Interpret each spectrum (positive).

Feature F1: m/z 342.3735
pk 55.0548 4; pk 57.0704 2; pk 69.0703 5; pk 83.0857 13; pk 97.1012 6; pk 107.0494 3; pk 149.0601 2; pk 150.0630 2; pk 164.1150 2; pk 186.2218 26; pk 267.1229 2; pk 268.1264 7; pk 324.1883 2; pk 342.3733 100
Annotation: Composition C22H48NO+; not identified further. (p = 0.99). It comes off at 454 s.
Peak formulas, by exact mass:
342.3733 precursor
186.2218 C12H28N+
97.1012 C7H13+
83.0857 C6H11+
69.0703 C5H9+
57.0704 C4H9+
55.0548 C4H7+

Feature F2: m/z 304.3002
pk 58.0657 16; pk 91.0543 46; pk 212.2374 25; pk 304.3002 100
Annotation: [M]+ of C21H38N: Benzododecinium, CCCCCCCCCCCC[N+](C)(C)Cc1ccccc1, or an isomer much like it. (p = 0.97). It comes off at 455 s.
Peak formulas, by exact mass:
304.3002 precursor
212.2374 C14H30N+
91.0543 C7H7+
58.0657 C3H8N+
Ranked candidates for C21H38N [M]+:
0.97 Benzododecinium, CCCCCCCCCCCC[N+](C)(C)Cc1ccccc1
0.03 not listed

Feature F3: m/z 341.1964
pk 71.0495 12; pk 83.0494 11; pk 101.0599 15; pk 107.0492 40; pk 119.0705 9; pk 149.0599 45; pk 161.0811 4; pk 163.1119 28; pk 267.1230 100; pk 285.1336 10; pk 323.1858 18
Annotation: Composition C18H29O6+; not identified further. (p = 1.00). It comes off at 450 s.
Peak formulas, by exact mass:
323.1858 C18H27O5+
285.1336 C14H21O6+
267.1230 C14H19O5+
163.1119 C11H15O+
161.0811 C7H13O4+
149.0599 C9H9O2+
119.0705 C5H11O3+
107.0492 C7H7O+
101.0599 C5H9O2+
83.0494 C5H7O+
71.0495 C4H7O+

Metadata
Sample origin: Mus musculus
MS platform: Q Exactive
Preparation in this study: Microflow LC on a Q Exactive.
Study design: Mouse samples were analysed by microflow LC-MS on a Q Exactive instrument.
Run details: method: microflow LC, Q Exactive
Title: 07192021 samples QE data
Keywords: mouse
